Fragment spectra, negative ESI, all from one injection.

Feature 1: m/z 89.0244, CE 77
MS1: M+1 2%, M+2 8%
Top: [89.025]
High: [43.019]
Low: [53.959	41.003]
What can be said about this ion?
Ion formula C3H5O3-; adduct and structure open. Class: Hydroxy acids and derivatives. RT = 6.8 min.
Fragment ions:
  41.003 C2HO-
  43.019 C2H3O-
  89.025 C3H5O3- precursor

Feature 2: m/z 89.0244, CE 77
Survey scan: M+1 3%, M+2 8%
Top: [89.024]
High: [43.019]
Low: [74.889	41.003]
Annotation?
Ion formula C3H5O3-; adduct and structure open. RT = 6.9 min.
Fragment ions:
  41.003 C2HO-
  43.019 C2H3O-
  89.024 C3H5O3- precursor

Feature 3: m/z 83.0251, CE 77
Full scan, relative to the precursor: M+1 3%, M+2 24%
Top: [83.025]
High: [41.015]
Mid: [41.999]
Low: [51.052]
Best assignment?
C3H3N2O-; most likely C3H4N2O as [M-H]-. No structure assigned. RT = 6.9 min.
Fragment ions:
  41.999 CNO-
  83.025 C3H3N2O- precursor
Candidates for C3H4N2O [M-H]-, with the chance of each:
  N-cyanoacetamide, CC(=O)NC#N 0.24
  not listed 0.76

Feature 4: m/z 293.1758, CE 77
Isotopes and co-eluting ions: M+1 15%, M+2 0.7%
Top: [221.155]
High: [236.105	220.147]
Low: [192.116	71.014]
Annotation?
Unassigned. RT = 6.9 min

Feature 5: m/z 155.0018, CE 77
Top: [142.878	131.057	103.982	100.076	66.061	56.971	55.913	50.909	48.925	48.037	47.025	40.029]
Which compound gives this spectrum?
Unassigned. RT = 7.0 min

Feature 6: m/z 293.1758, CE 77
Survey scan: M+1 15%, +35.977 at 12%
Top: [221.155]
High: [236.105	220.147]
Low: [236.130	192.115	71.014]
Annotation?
No annotation. RT = 7.0 min

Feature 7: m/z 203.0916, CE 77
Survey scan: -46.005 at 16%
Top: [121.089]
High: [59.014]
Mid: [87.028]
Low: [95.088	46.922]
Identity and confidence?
Unassigned. RT = 7.0 min

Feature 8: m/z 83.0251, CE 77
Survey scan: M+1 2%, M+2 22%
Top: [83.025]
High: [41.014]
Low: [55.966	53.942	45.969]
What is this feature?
Ion formula C3H3N2O-; adduct and structure open. RT = 7.0 min.
Candidates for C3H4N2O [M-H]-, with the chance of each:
  1,3-Dihydroimidazol-2-one, O=c1[nH]cc[nH]1 0.28
  4H-1,3-oxazol-5-imine, N=C1CN=CO1 0.06
  Cyanoacetamide, N#CCC(N)=O 0.05
  not listed 0.61

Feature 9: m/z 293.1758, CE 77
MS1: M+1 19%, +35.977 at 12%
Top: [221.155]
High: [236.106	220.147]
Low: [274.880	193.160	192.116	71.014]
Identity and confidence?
No confident match or formula. RT = 7.0 min

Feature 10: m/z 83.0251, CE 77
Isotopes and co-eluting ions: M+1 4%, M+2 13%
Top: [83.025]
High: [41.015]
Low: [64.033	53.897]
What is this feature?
Ion formula C3H3N2O-; adduct and structure open. RT = 7.1 min.
Candidates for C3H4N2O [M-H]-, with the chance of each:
  1,3-Dihydroimidazol-2-one, O=c1[nH]cc[nH]1 0.28
  Cyanoacetamide, N#CCC(N)=O 0.05
  4H-1,3-oxazol-5-imine, N=C1CN=CO1 0.05
  not listed 0.62

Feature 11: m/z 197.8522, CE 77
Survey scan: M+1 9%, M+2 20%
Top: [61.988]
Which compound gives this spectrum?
Unknown. RT = 7.2 min

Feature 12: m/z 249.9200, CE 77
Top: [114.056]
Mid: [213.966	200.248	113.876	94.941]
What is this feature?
Not annotated. RT = 7.2 min

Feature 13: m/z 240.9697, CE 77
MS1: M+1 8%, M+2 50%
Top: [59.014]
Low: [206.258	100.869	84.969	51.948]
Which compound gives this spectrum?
No annotation. RT = 7.2 min

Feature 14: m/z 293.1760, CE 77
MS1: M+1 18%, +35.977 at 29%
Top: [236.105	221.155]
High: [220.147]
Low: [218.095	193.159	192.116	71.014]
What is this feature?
Not annotated. RT = 7.3 min

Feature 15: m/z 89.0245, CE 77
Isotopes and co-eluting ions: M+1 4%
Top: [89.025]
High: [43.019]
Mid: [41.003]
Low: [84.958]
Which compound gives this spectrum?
Ion formula C3H5O3-; adduct and structure open. RT = 7.3 min.
Fragment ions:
  41.003 C2HO-
  43.019 C2H3O-
  89.025 C3H5O3- precursor

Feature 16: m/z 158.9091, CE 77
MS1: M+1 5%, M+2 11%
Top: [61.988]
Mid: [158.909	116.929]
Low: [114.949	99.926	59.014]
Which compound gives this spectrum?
No confident match or formula. RT = 7.3 min

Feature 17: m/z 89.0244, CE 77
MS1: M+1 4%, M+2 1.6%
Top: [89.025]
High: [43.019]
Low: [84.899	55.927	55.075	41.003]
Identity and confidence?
Ion formula C3H5O3-; adduct and structure open. Class: Hydroxy acids and derivatives. RT = 7.4 min.
Fragment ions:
  41.003 C2HO-
  43.019 C2H3O-
  89.025 C3H5O3- precursor

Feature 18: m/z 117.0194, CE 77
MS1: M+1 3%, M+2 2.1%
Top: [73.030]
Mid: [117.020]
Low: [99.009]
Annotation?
C4H5O4-; most likely C4H6O4 as [M-H]-. No structure assigned. RT = 7.5 min.
Fragment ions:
  73.030 C3H5O2-
  99.009 C4H3O3-
  117.020 C4H5O4- precursor
Candidates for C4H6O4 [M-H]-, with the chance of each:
  Succinic acid, O=C(O)CCC(=O)O 0.37
  not listed 0.63

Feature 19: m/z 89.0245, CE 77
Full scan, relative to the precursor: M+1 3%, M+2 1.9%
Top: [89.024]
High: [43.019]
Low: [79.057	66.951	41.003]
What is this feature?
Ion formula C3H5O3-; adduct and structure open. RT = 7.5 min.
Fragment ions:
  41.003 C2HO-
  43.019 C2H3O-
  89.024 C3H5O3- precursor

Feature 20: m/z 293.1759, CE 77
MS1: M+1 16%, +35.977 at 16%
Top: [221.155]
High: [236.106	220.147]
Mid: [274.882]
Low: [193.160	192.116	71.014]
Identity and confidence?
Unassigned. RT = 7.6 min

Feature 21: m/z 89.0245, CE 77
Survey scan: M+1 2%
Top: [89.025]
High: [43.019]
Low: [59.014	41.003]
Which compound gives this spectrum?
Ion formula C3H5O3-; adduct and structure open. RT = 7.6 min.
Fragment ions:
  41.003 C2HO-
  43.019 C2H3O-
  59.014 C2H3O2-
  89.025 C3H5O3- precursor

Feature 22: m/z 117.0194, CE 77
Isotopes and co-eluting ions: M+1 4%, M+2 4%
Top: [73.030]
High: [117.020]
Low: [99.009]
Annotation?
C4H5O4-; most likely C4H6O4 as [M-H]-. No structure assigned. RT = 7.7 min.
Fragment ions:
  73.030 C3H5O2-
  99.009 C4H3O3-
  117.020 C4H5O4- precursor
Candidates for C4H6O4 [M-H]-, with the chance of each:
  Succinic acid, O=C(O)CCC(=O)O 0.36
  not listed 0.64

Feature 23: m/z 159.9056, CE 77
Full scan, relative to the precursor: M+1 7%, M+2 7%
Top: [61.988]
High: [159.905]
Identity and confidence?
No annotation. RT = 7.7 min

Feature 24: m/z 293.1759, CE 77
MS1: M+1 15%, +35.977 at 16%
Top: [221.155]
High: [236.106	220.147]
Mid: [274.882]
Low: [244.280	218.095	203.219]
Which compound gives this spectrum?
Level 4: C17H25O4-. RT = 7.7 min.
Fragment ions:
  220.147 C14H20O2-•
  221.155 C14H21O2-
  236.106 C13H16O4-•

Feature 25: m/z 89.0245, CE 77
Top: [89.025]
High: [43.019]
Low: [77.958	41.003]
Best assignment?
Ion formula C3H5O3-; adduct and structure open. RT = 7.7 min.
Fragment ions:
  41.003 C2HO-
  43.019 C2H3O-
  89.025 C3H5O3- precursor

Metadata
Acquired on: Thermo Orbitrap Exploris 240
Run type: pooled QC
Sample: material: Bacterial cells
Study: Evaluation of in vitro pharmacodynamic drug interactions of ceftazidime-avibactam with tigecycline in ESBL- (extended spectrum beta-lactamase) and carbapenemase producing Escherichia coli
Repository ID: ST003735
